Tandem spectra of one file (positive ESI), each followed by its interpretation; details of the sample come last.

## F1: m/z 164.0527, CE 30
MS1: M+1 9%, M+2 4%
53.0395 / 1 "C4H5+ loss of C5H5NS", 66.0181 / 1, 82.0658 / 7 "C5H8N+ loss of C4H2S", 109.0114 / 1 "C6H5S+ loss of C3H5N", 130.0649 / 2 "C9H8N+ loss of H2S", 133.0282 / 2, 135.0447 / 2, 136.0220 / 5 "C7H6NS+ loss of C2H4", 149.0295 / 12 "C8H7NS+•", 164.0530 / 100 "C9H10NS+ precursor"
Result: Likely formula C9H9NS ([M+H]+, ion C9H10NS+). Estimated probability 0.85. Retention time: 681 s.
Candidates for C9H9NS [M+H]+, with the chance of each: 0.43 2-ethyl-1,3-benzothiazole, CCc1nc2ccccc2s1 | 0.57 something else

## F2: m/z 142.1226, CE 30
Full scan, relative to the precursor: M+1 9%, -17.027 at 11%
55.0551 / 12 "C4H7+ loss of C4H9NO", 60.0453 / 100 "C2H6NO+ loss of C6H10", 66.9026 / 6, 82.0659 / 9 "C5H8N+ loss of C3H8O", 83.0503 / 6 "C5H7O+ loss of C3H9N", 83.0862 / 49 "C6H11+ loss of C2H5NO", 142.1228 / 54 "C8H16NO+ precursor"
Result: Composition C8H16NO+; not identified further. Estimated probability 1.00. Retention time: 677 s.

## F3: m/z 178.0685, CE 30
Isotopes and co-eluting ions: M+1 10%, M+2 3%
54.0748 / 1, 68.0504 / 1 "C4H6N+ loss of C6H6S", 96.0452 / 1, 102.9437 / 1, 121.0845 / 2, 136.0218 / 7 "C7H6NS+ loss of C3H6", 138.0175 / 1, 149.0299 / 2, 162.0378 / 2 "C9H8NS+ loss of CH4", 163.0452 / 22 "C9H9NS+•", 164.8679 / 1, 164.9425 / 2, 169.8107 / 1, 178.0686 / 100 "C10H12NS+ precursor"
Result: Likely formula C10H11NS ([M+H]+, ion C10H12NS+). Estimated probability 0.95. Retention time: 680 s.
Candidates for C10H11NS [M+H]+, with the chance of each: 0.07 2-propan-2-yl-1,3-benzothiazole, CC(C)c1nc2ccccc2s1 | 0.04 2-propan-2-ylthieno[2,3-b]pyridine, CC(C)c1cc2cccnc2s1 | 0.89 something else

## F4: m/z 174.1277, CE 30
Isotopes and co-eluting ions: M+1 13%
57.0708 / 1 "C4H9+ loss of C8H7N", 91.0548 / 1 "C7H7+ loss of C5H9N", 106.0657 / 5 "C7H8N+ loss of C5H8", 117.0577 / 1, 118.0655 / 13 "C8H8N+ loss of C4H8", 130.0653 / 2 "C9H8N+ loss of C3H8", 131.0728 / 3, 132.0810 / 45 "C9H10N+ loss of C3H6", 133.0839 / 1, 144.0808 / 7 "C10H10N+ loss of C2H6", 145.0889 / 10 "C10H11N+•", 146.0964 / 4 "C10H12N+ loss of C2H4", 157.1015 / 1 "C12H13+ loss of NH3", 158.0965 / 6 "C11H12N+ loss of CH4", 159.1046 / 11 "C11H13N+•", 164.9601 / 2, 174.1280 / 100 "C12H16N+ precursor"
Result: [M+H]+ of 2,2,4-Trimethyl-1,2-dihydroquinoline (C12H15N); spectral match. CC1=CC(C)(C)Nc2ccccc21. Belongs to Quinolines and derivatives. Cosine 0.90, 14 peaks. Retention time: 677 s.

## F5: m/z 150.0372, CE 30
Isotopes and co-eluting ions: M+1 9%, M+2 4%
65.0393 / 1 "C5H5+ loss of C3H3NS", 109.0110 / 13 "C6H5S+ loss of C2H3N", 121.0285 / 1, 150.0373 / 100 "C8H8NS+ precursor"
Result: Composition C8H8NS+; not identified further. Likely class: Benzothiazoles. Estimated probability 1.00. Retention time: 685 s.

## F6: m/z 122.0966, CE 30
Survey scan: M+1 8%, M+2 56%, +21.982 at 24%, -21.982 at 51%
57.9345 / 1, 60.0342 / 1, 62.9299 / 4, 79.0550 / 3 "C6H7+ loss of C2H5N", 105.0705 / 4 "C8H9+ loss of NH3", 107.0734 / 18 "C7H9N+•", 122.0967 / 100 "C8H12N+ precursor"
Result: Likely formula C8H11N ([M+H]+, ion C8H12N+). Estimated probability 0.96. Retention time: 675 s.
Candidates for C8H11N [M+H]+, with the chance of each: 0.30 3,4-Dimethylaniline, Cc1ccc(N)cc1C | 0.13 2,4-Dimethylaniline, Cc1ccc(N)c(C)c1 | 0.11 2,5-Xylidine, Cc1ccc(C)c(N)c1 | 0.46 something else

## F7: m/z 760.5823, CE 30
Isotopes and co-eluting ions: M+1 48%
60.0816 / 8 "C3H10N+", 71.0737 / 3, 86.0971 / 43 "C5H12N+", 104.1074 / 2, 125.0001 / 21 "C2H6O4P+", 184.0735 / 100 "C5H15NO4P+", 185.0771 / 2
Result: Level 3: PC 34:1 | C42H82NO8P | [M+H]+. Retention time: 676 s.

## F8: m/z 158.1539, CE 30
54.9115 / 4, 57.0708 / 10 "C4H9+ loss of C5H11NO", 74.0971 / 11 "C4H12N+ loss of C5H8O", 102.0919 / 44 "C5H12NO+ loss of C4H8", 117.1026 / 9, 131.0418 / 6, 142.0645 / 6, 143.0723 / 9, 158.1539 / 100 "C9H20NO+ precursor"
Result: Composition C9H20NO+; not identified further. Estimated probability 0.94. Retention time: 675 s.
Candidates for C9H19NO [M+H]+, with the chance of each: 0.10 N,N-dibutylformamide, CCCCN(C=O)CCCC | 0.90 something else

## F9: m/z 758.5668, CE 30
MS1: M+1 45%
60.0816 / 9 "C3H10N+", 71.0737 / 4, 73.0475 / 3, 86.0971 / 46 "C5H12N+", 104.1077 / 3, 125.0001 / 22 "C2H6O4P+", 184.0735 / 100 "C5H15NO4P+"
Result: Fragments are those of a phosphatidylcholine. Mass fits PC 34:2, C42H80NO8P, as [M+H]+. Retention time: 679 s.

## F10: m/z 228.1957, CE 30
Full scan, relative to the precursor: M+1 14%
54.9449 / 6, 55.0551 / 12 "C4H7+ loss of C9H19NO2", 67.0552 / 39 "C5H7+ loss of C8H19NO2", 69.0706 / 12 "C5H9+ loss of C8H17NO2", 81.0705 / 38 "C6H9+ loss of C7H17NO2", 83.0863 / 33 "C6H11+ loss of C7H15NO2", 95.0861 / 100 "C7H11+ loss of C6H15NO2", 109.1015 / 35 "C8H13+ loss of C5H13NO2", 118.8544 / 8, 164.9117 / 10, 164.9587 / 13, 175.1483 / 17 "C13H19+ loss of 2 H2O + NH3"
Result: Composition C13H26NO2+; not identified further. Estimated probability 1.00. Retention time: 674 s.

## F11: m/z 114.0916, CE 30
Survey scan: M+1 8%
58.0660 / 4, 59.0693 / 1, 67.0550 / 1 "C5H7+ loss of CH5NO", 69.0707 / 6 "C5H9+ loss of CH3NO", 71.0863 / 1 "C5H11+ loss of HNCO", 72.0816 / 2 "C4H10N+ loss of C2H2O", 79.0550 / 10 "C6H7+ loss of H2O + NH3", 96.0815 / 6 "C6H10N+ loss of H2O", 97.0654 / 2 "C6H9O+ loss of NH3", 114.0917 / 100 "C6H12NO+ precursor"
Result: C6H11NO, seen as [M+H]+. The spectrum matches Caprolactam, O=C1CCCCCN1 (MSI level 2). The spectrum does not separate it from Cyclohexanone oxime (ON=C1CCCCC1). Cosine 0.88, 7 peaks. Retention time: 686 s.

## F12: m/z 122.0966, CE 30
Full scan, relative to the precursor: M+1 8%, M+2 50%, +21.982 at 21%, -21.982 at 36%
62.9299 / 2, 63.8997 / 1, 79.0191 / 2, 79.0551 / 3 "C6H7+ loss of C2H5N", 80.0501 / 2 "C5H6N+ loss of C3H6", 105.0706 / 3 "C8H9+ loss of NH3", 107.0734 / 18 "C7H9N+•", 122.0967 / 100 "C8H12N+ precursor"
Result: Likely formula C8H11N ([M+H]+, ion C8H12N+). Likely class: Benzene and substituted derivatives. Estimated probability 0.96. Retention time: 683 s.
Candidates for C8H11N [M+H]+, with the chance of each: 0.31 2,5-Xylidine, Cc1ccc(C)c(N)c1 | 0.14 3,4-Dimethylaniline, Cc1ccc(N)cc1C | 0.12 3,5-Xylidine, Cc1cc(C)cc(N)c1 | 0.43 something else

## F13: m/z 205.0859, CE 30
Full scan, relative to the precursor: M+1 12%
57.0707 / 13 "C4H9+ loss of C8H4O3", 72.9468 / 2, 121.0289 / 9 "C7H5O2+ loss of C5H8O", 149.0233 / 100 "C8H5O3+ loss of C4H8", 164.9577 / 3
Result: Composition C12H13O3+; not identified further. Estimated probability 1.00. Retention time: 679 s.
Candidates for C12H14O4 [M+H-H2O]+, with the chance of each: 0.27 Diethyl phthalate, CCOC(=O)c1ccccc1C(=O)OCC | 0.05 Monobutyl phthalate, CCCCOC(=O)c1ccccc1C(=O)O | 0.68 something else

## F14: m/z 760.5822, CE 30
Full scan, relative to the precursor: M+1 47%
60.0816 / 8 "C3H10N+", 71.0737 / 3, 86.0970 / 43 "C5H12N+", 104.1074 / 2, 125.0000 / 20 "C2H6O4P+", 184.0734 / 100 "C5H15NO4P+"
Result: PC 34:1, C42H82NO8P, [M+H]+; phosphatidylcholine by its class-specific fragments. Retention time: 682 s.

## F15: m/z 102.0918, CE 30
58.0660 / 31 "C3H8N+ loss of C2H4O", 59.0738 / 5, 60.0451 / 5 "C2H6NO+ loss of C3H6", 72.0817 / 14 "C4H10N+ loss of CH2O", 74.0609 / 16 "C3H8NO+ loss of C2H4", 74.0972 / 100 "C4H12N+ loss of CO", 102.0919 / 56 "C5H12NO+ precursor"
Result: Composition C5H12NO+; not identified further. Estimated probability 0.94. Retention time: 683 s.

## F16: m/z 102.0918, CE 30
58.0660 / 33 "C3H8N+ loss of C2H4O", 59.0738 / 6, 60.0451 / 6 "C2H6NO+ loss of C3H6", 72.0817 / 17 "C4H10N+ loss of CH2O", 74.0608 / 24 "C3H8NO+ loss of C2H4", 74.0972 / 100 "C4H12N+ loss of CO", 102.0919 / 68 "C5H12NO+ precursor"
Result: Composition C5H12NO+; not identified further. Estimated probability 0.94. Retention time: 675 s.

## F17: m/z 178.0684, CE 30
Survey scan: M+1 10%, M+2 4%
61.9258 / 1, 68.0005 / 1, 94.0654 / 1 "C6H8N+ loss of C4H4S", 121.0510 / 1, 121.0842 / 2, 136.0217 / 7 "C7H6NS+ loss of C3H6", 162.0379 / 2 "C9H8NS+ loss of CH4", 163.0450 / 21 "C9H9NS+•", 164.9471 / 2, 164.9998 / 1, 178.0686 / 100 "C10H12NS+ precursor"
Result: Likely formula C10H11NS ([M+H]+, ion C10H12NS+). Estimated probability 0.95. Retention time: 686 s.
Candidates for C10H11NS [M+H]+, with the chance of each: 0.07 2-propan-2-yl-1,3-benzothiazole, CC(C)c1nc2ccccc2s1 | 0.04 2-propan-2-ylthieno[2,3-b]pyridine, CC(C)c1cc2cccnc2s1 | 0.89 something else

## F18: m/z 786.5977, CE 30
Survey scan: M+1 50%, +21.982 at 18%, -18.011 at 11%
60.0816 / 9 "C3H10N+", 71.0737 / 2, 86.0971 / 41 "C5H12N+", 104.1072 / 2, 125.0001 / 21 "C2H6O4P+", 184.0735 / 100 "C5H15NO4P+", 185.0769 / 2
Result: Fragments are those of a phosphatidylcholine. Mass fits PC 36:2, C44H84NO8P, as [M+H]+. Retention time: 676 s.

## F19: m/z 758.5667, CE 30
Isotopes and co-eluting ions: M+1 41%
60.0817 / 8 "C3H10N+", 71.0737 / 3, 73.0476 / 2, 86.0972 / 42 "C5H12N+", 104.1076 / 2, 125.0001 / 20 "C2H6O4P+", 184.0736 / 100 "C5H15NO4P+"
Result: Lipid: PC 34:2 (C42H80NO8P, [M+H]+). Retention time: 686 s.

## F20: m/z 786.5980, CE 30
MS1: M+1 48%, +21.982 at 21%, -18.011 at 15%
60.0816 / 9 "C3H10N+", 71.0735 / 3, 86.0970 / 44 "C5H12N+", 104.1077 / 2, 125.0000 / 22 "C2H6O4P+", 184.0734 / 100 "C5H15NO4P+"
Result: phosphatidylcholine; PC 36:2; C44H84NO8P; [M+H]+. Retention time: 684 s.

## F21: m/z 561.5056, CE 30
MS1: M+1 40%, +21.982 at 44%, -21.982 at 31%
55.0551 / 24 "C4H7+", 57.0708 / 28 "C4H9+", 67.0551 / 39 "C5H7+", 69.0707 / 60 "C5H9+", 71.0864 / 23 "C5H11+", 79.0550 / 13 "C6H7+", 81.0706 / 78 "C6H9+", 83.0861 / 42 "C6H11+", 85.1018 / 7 "C6H13+", 93.0705 / 28 "C7H9+", 95.0861 / 100 "C7H11+", 97.1015 / 30 "C7H13+", 105.0702 / 15 "C8H9+", 107.0861 / 24 "C8H11+", 109.1015 / 66 "C8H13+", 111.1175 / 13 "C8H15+", 119.0858 / 12 "C9H11+", 121.1016 / 20 "C9H13+", 123.1172 / 32 "C9H15+", 135.1172 / 17 "C10H15+", 163.1490 / 11 "C12H19+", 561.5065 / 50 "C37H69OS+ precursor"
Result: Formula only (level 4): ion C37H69OS+; adduct uncertain. Retention time: 682 s.

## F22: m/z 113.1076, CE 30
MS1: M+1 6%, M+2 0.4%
58.0660 / 100 "C3H8N+ loss of C3H5N", 69.0706 / 19 "C5H9+ loss of CH4N2", 72.0816 / 14 "C4H10N+ loss of C2H3N", 73.0893 / 3, 79.0549 / 30, 83.9715 / 2, 85.0767 / 15 "C4H9N2+ loss of C2H4", 86.0968 / 4, 96.0813 / 19 "C6H10N+ loss of NH3", 97.0653 / 9, 113.1077 / 77 "C6H13N2+ precursor"
Result: Likely formula C6H12N2 ([M+H]+, ion C6H13N2+). Estimated probability 0.73. Retention time: 676 s.

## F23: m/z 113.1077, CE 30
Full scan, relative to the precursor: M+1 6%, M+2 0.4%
58.0660 / 100 "C3H8N+ loss of C3H5N", 69.0707 / 19 "C5H9+ loss of CH4N2", 72.0815 / 12 "C4H10N+ loss of C2H3N", 79.0549 / 29, 85.0766 / 14 "C4H9N2+ loss of C2H4", 86.0973 / 2, 96.0814 / 20 "C6H10N+ loss of NH3", 97.0652 / 3, 113.1078 / 63 "C6H13N2+ precursor"
Result: Likely formula C6H12N2 ([M+H]+, ion C6H13N2+). Estimated probability 0.73. Retention time: 684 s.

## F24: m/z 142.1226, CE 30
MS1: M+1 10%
55.0551 / 27 "C4H7+ loss of C4H9NO", 60.0453 / 100 "C2H6NO+ loss of C6H10", 68.0537 / 6, 70.9072 / 7, 82.9513 / 5, 83.0863 / 35 "C6H11+ loss of C2H5NO", 92.0215 / 6, 100.0763 / 7 "C5H10NO+ loss of C3H6", 142.1229 / 55 "C8H16NO+ precursor"
Result: Likely formula C8H15NO ([M+H]+, ion C8H16NO+). Estimated probability 0.89. Retention time: 685 s.
Candidates for C8H15NO [M+H]+, with the chance of each: 0.47 N-Cyclohexylacetamide, CC(=O)NC1CCCCC1 | 0.53 something else

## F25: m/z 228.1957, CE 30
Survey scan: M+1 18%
55.0551 / 27 "C4H7+ loss of C9H19NO2", 67.0550 / 63 "C5H7+ loss of C8H19NO2", 69.0706 / 12 "C5H9+ loss of C8H17NO2", 81.0706 / 74 "C6H9+ loss of C7H17NO2", 83.0863 / 26 "C6H11+ loss of C7H15NO2", 95.0862 / 100 "C7H11+ loss of C6H15NO2", 109.1016 / 22 "C8H13+ loss of C5H13NO2", 164.9534 / 26, 167.0680 / 13
Result: Composition C13H26NO2+; not identified further. Estimated probability 1.00. Retention time: 682 s.

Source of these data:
MS platform: Thermo Q Exactive Orbitrap
This injection: run type: pooled QC; method: positive mode, reversed phase; chromatography: Reversed phase; Acquity UPLC HSS T3 (150 x 2.1mm,1.8um); material: Cultured cells
Title: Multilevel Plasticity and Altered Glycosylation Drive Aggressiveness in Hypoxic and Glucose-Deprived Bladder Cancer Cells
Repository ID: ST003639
